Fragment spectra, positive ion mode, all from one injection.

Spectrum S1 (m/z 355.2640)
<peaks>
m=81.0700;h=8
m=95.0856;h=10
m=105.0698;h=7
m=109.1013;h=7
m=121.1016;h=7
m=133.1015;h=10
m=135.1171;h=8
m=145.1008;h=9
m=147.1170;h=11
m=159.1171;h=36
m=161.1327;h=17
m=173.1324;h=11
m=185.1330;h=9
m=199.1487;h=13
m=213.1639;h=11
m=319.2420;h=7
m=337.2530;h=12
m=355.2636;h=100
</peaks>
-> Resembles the [M+H-2H2O]+ spectrum of Muricholic acid (CC(CCC(=O)O)C1CCC2C3C(O)C(O)C4CC(O)CCC4(C)C3CCC12C, m/z 373.2737); the precursor differs by -H2O. Ion formula C24H35O2+. The formula is firmer than the structure. Eluted at 9.1 min.
Annotated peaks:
81.0700 C6H9+
95.0856 C7H11+
105.0698 C8H9+
109.1013 C8H13+
121.1016 C9H13+
133.1015 C10H13+
135.1171 C10H15+
145.1008 C11H13+
147.1170 C11H15+
159.1171 C12H15+ (C12H20O2 lost)
161.1327 C12H17+ (C12H18O2 lost)
173.1324 C13H17+ (C11H18O2 lost)
185.1330 C14H17+ (C10H18O2 lost)
199.1487 C15H19+ (C9H16O2 lost)
213.1639 C16H21+ (C8H14O2 lost)
319.2420 C24H31+ (2 H2O lost)
337.2530 C24H33O+ (H2O lost)
355.2636 precursor

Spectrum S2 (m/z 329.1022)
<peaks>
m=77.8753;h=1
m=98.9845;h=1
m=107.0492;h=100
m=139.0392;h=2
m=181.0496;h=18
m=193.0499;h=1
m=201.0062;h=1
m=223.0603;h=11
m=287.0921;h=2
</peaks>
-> Ion formula C18H17O6+; adduct and structure open. Confidence 0.99. Eluted at 7.9 min.
Annotated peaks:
107.0492 C7H7O+
181.0496 C9H9O4+ (C9H8O2 lost)
223.0603 C11H11O5+ (C7H6O lost)

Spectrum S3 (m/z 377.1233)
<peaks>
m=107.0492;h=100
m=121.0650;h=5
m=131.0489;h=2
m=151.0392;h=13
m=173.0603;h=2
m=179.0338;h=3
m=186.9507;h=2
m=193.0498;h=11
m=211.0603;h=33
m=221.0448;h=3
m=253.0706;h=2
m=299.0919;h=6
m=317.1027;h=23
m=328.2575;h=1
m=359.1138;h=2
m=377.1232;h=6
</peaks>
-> Tentative composition C19H21O8+. Confidence 0.83. Eluted at 7.7 min.
Annotated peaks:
107.0492 C7H7O+
121.0650 C8H9O+
151.0392 C8H7O3+
193.0498 C10H9O4+ (C9H12O4 lost)
211.0603 C10H11O5+ (C9H10O3 lost)
299.0919 C17H15O5+ (C2H6O3 lost)
317.1027 C17H17O6+ (C2H4O2 lost)
377.1232 precursor

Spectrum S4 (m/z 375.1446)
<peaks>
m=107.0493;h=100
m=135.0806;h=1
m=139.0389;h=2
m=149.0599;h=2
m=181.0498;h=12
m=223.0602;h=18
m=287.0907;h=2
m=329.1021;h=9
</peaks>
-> Ion C20H23O7+, likely [M+H]+ of C20H22O7; structure open. Confidence 0.76. Eluted at 9.6 min.
Annotated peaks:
107.0493 C7H7O+
181.0498 C9H9O4+ (C11H14O3 lost)
223.0602 C11H11O5+ (C9H12O2 lost)
329.1021 C18H17O6+ (C2H6O lost)

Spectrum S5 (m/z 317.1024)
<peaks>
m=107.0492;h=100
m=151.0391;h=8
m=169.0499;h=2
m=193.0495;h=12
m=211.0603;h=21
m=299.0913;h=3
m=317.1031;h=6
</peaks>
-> Ion C17H17O6+, likely [M+H]+ of C17H16O6; structure open. Confidence 0.93. Eluted at 7.7 min.
Annotated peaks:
107.0492 C7H7O+
151.0391 C8H7O3+ (C9H10O3 lost)
193.0495 C10H9O4+ (C7H8O2 lost)
211.0603 C10H11O5+ (C7H6O lost)
317.1031 precursor

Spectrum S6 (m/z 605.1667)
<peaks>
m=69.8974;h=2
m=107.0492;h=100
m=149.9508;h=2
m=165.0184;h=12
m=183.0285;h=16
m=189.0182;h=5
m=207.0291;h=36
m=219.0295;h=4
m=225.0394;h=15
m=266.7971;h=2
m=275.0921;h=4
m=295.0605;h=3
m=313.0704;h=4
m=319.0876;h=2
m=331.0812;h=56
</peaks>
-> Ion C32H29O12+, likely [M+H]+ of C32H28O12; structure open. Likely class: Diarylheptanoids. Confidence 0.99. Eluted at 9.0 min.
Annotated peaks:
107.0492 C7H7O+
165.0184 C8H5O4+
183.0285 C8H7O5+
207.0291 C10H7O5+
219.0295 C11H7O5+
225.0394 C10H9O6+
331.0812 C17H15O7+

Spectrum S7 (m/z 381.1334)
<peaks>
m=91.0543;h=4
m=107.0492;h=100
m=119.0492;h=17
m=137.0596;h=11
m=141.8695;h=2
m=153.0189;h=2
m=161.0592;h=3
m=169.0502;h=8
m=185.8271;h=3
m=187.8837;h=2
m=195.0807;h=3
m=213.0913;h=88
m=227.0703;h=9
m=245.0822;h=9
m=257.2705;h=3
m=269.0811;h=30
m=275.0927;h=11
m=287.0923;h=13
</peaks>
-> The ion is best explained as C22H21O6+. Eluted at 8.8 min.
Annotated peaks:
107.0492 C7H7O+
119.0492 C8H7O+
137.0596 C8H9O2+
169.0502 C8H9O4+
213.0913 C14H13O2+ (C8H8O4 lost)
227.0703 C14H11O3+ (C8H10O3 lost)
269.0811 C16H13O4+ (C6H8O2 lost)
275.0927 C15H15O5+ (C7H6O lost)
287.0923 C16H15O5+ (C6H6O lost)

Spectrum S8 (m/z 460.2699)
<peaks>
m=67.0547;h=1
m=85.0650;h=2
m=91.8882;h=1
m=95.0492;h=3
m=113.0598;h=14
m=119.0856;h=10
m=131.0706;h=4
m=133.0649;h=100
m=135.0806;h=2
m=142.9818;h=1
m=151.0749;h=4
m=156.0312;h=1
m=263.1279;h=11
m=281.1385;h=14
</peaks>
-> Tentative composition C26H38NO6+. Confidence 0.84. Eluted at 10.7 min.
Annotated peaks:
113.0598 C6H9O2+
119.0856 C9H11+
131.0706 C6H11O3+
133.0649 C9H9O+
151.0749 C9H11O2+
263.1279 C15H19O4+ (C11H19NO2 lost)
281.1385 C15H21O5+ (C11H17NO lost)

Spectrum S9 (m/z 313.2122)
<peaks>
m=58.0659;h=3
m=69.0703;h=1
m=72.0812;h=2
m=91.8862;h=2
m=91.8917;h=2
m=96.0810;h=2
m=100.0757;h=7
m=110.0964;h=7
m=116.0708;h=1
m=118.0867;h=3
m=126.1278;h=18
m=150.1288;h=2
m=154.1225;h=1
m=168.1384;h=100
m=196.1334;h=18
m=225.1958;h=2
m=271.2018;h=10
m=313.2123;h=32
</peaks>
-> Tentative composition C16H29N2O4+. Confidence 0.66. Eluted at 7.5 min.
Annotated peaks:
100.0757 C5H10NO+
110.0964 C7H12N+
126.1278 C8H16N+ (C8H13NO4 lost)
168.1384 C10H18NO+ (C6H11NO3 lost)
196.1334 C11H18NO2+ (C5H11NO2 lost)
271.2018 C14H27N2O3+ (C2H2O lost)
313.2123 precursor

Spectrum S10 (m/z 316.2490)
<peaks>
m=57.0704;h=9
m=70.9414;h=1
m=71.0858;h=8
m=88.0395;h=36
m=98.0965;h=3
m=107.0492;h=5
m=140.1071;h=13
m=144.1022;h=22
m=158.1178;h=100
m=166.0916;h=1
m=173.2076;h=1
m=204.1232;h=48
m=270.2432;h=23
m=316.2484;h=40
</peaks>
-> Ion formula C17H34NO4+; adduct and structure open. Confidence 1.00. Eluted at 8.3 min.
Annotated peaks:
57.0704 C4H9+
71.0858 C5H11+
88.0395 C3H6NO2+
107.0492 C7H7O+
140.1071 C8H14NO+ (C9H20O3 lost)
144.1022 C7H14NO2+ (C10H20O2 lost)
158.1178 C8H16NO2+ (C9H18O2 lost)
204.1232 C9H18NO4+ (C8H16 lost)
270.2432 C16H32NO2+ (CH2O2 lost)
316.2484 precursor

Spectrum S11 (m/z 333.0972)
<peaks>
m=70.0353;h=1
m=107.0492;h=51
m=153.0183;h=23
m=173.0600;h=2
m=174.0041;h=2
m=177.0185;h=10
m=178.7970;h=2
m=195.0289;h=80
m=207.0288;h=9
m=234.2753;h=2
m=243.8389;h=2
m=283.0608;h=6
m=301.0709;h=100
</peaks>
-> Ion C17H17O7+, likely [M+H]+ of C17H16O7; structure open. Confidence 0.93. Eluted at 10.1 min.
Annotated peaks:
107.0492 C7H7O+
153.0183 C7H5O4+ (C10H12O3 lost)
177.0185 C9H5O4+ (C8H12O3 lost)
195.0289 C9H7O5+ (C8H10O2 lost)
207.0288 C10H7O5+ (C7H10O2 lost)
283.0608 C16H11O5+ (CH6O2 lost)
301.0709 C16H13O6+ (CH4O lost)

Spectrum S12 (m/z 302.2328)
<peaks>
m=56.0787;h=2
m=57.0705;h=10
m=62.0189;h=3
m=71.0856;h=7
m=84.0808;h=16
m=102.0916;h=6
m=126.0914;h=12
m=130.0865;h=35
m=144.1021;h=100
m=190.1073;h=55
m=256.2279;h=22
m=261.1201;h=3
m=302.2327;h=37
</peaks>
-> Ion C16H32NO4+, likely [M+H]+ of C16H31NO4; structure open. Likely class: Carboxylic acids and derivatives. Confidence 0.98. Eluted at 7.7 min.
Annotated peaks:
57.0705 C4H9+
71.0856 C5H11+
84.0808 C5H10N+
102.0916 C5H12NO+
126.0914 C7H12NO+ (C9H20O3 lost)
130.0865 C6H12NO2+ (C10H20O2 lost)
144.1021 C7H14NO2+ (C9H18O2 lost)
190.1073 C8H16NO4+ (C8H16 lost)
256.2279 C15H30NO2+ (CH2O2 lost)
302.2327 precursor

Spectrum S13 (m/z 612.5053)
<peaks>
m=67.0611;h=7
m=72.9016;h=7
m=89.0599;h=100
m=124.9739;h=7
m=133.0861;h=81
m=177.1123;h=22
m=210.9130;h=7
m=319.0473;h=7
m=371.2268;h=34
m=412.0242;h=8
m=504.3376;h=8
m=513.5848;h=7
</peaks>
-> Ion C32H70NO9+, likely [M+NH4]+ of C32H66O9; structure open. Confidence 0.91. Eluted at 11.8 min.
Candidates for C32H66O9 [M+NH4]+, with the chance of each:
0.49 CCCCCCCCCCCCCCCCOCCOCCOCCOCCOCCOCCOCCOCCO
0.03 CCCCCCCCCCCCCCC(C)OCCOCCOCCOCCOCCOCCOCCOCCO (in silico)
0.48 other
Annotated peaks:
371.2268 C16H35O9+

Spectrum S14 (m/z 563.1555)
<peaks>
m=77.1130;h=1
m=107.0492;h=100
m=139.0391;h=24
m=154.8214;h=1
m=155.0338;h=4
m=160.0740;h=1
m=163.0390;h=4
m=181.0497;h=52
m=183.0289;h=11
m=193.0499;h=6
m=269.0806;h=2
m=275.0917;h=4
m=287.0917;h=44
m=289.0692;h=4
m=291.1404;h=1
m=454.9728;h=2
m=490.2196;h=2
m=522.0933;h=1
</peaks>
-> Ion formula C30H27O11+; adduct and structure open. Confidence 0.99. Eluted at 9.1 min.
Annotated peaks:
107.0492 C7H7O+
139.0391 C7H7O3+
163.0390 C9H7O3+
181.0497 C9H9O4+
183.0289 C8H7O5+
193.0499 C10H9O4+
275.0917 C15H15O5+
287.0917 C16H15O5+

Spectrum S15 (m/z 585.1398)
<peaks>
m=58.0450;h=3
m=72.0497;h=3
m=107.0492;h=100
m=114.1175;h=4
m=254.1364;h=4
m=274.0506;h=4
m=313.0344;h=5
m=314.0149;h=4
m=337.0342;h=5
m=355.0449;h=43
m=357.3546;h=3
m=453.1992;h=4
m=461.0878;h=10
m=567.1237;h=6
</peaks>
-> Ion formula C32H25O11+; adduct and structure open. Confidence 0.97. Eluted at 10.8 min.
Annotated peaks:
107.0492 C7H7O+
313.0344 C16H9O7+
355.0449 C18H11O8+
461.0878 C25H17O9+ (C7H8O2 lost)

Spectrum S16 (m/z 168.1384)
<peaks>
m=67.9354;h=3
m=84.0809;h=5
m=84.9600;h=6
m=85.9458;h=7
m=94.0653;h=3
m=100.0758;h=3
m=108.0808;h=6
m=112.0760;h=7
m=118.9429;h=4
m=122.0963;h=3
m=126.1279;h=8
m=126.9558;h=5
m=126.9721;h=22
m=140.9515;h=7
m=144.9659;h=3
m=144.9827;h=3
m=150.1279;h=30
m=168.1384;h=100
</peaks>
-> Ion formula C10H18NO+; adduct and structure open. Confidence 0.99. Eluted at 7.0 min.
Annotated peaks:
84.0809 C5H10N+ (C5H8O lost)
94.0653 C6H8N+ (C4H10O lost)
100.0758 C5H10NO+ (C5H8 lost)
108.0808 C7H10N+ (C3H8O lost)
112.0760 C6H10NO+ (C4H8 lost)
122.0963 C8H12N+ (C2H6O lost)
126.1279 C8H16N+ (C2H2O lost)
150.1279 C10H16N+ (H2O lost)
168.1384 precursor

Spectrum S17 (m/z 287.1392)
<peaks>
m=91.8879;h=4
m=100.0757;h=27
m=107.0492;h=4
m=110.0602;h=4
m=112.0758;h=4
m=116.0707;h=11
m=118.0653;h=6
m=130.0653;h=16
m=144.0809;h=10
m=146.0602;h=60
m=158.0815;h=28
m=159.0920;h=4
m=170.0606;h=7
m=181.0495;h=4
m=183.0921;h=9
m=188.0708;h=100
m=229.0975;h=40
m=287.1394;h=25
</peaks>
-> Ion formula C16H19N2O3+; adduct and structure open. Confidence 1.00. Eluted at 7.5 min.
Annotated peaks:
100.0757 C5H10NO+ (C11H9NO2 lost)
107.0492 C7H7O+ (C9H12N2O2 lost)
110.0602 C6H8NO+ (C10H11NO2 lost)
112.0758 C6H10NO+ (C10H9NO2 lost)
116.0707 C5H10NO2+ (C11H9NO lost)
118.0653 C8H8N+ (C8H11NO3 lost)
130.0653 C9H8N+ (C7H11NO3 lost)
144.0809 C10H10N+ (C6H9NO3 lost)
146.0602 C9H8NO+ (C7H11NO2 lost)
158.0815 C7H12NO3+ (C9H7N lost)
159.0920 C10H11N2+ (C6H8O3 lost)
170.0606 C11H8NO+ (C5H11NO2 lost)
183.0921 C12H11N2+ (C4H8O3 lost)
188.0708 C11H10NO2+ (C5H9NO lost)
229.0975 C13H13N2O2+ (C3H6O lost)
287.1394 precursor

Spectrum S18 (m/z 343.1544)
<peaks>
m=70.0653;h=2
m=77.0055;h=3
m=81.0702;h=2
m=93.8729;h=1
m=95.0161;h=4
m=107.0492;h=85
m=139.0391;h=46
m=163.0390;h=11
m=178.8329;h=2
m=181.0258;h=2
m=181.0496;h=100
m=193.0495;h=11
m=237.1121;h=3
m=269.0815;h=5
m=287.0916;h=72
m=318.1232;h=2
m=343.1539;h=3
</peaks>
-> Ion formula C20H23O5+; adduct and structure open. Likely class: Linear 1,3-diarylpropanoids. Confidence 1.00. Eluted at 10.6 min.
Annotated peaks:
107.0492 C7H7O+
139.0391 C7H7O3+
163.0390 C9H7O3+ (C11H16O2 lost)
181.0496 C9H9O4+ (C11H14O lost)
193.0495 C10H9O4+ (C10H14O lost)
269.0815 C16H13O4+ (C4H10O lost)
287.0916 C16H15O5+ (C4H8 lost)
343.1539 precursor

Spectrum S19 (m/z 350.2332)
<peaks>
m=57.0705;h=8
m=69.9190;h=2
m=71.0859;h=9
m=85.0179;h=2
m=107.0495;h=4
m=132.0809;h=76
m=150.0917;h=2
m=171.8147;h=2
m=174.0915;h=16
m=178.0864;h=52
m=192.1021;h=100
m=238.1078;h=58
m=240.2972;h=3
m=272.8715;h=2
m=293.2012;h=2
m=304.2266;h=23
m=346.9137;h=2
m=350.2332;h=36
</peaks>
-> Ion C20H32NO4+, likely [M+H]+ of C20H31NO4; structure open. Confidence 1.00. Eluted at 8.8 min.
Candidates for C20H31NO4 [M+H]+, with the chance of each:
0.16 CCCCC(CC)COC(=O)CCNC(Cc1ccccc1)C(=O)O (in silico)
0.84 other
Annotated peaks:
57.0705 C4H9+
71.0859 C5H11+
107.0495 C7H7O+
132.0809 C9H10N+
174.0915 C11H12NO+ (C9H20O3 lost)
178.0864 C10H12NO2+ (C10H20O2 lost)
192.1021 C11H14NO2+ (C9H18O2 lost)
238.1078 C12H16NO4+ (C8H16 lost)
304.2266 C19H30NO2+ (CH2O2 lost)
350.2332 precursor

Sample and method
Acquired on: Q Exactive
Preparation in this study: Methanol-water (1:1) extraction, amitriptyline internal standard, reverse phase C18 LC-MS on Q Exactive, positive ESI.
Run details: extract: methanol-water (1:1); medium: diluted BHI; run type: medium control; setting: anaerobic; method: C18 reverse phase, positive ESI, Q Exactive; time: 6 h; treatment: phloretin
Project: Bacteroides thetaiotaomicron
Repository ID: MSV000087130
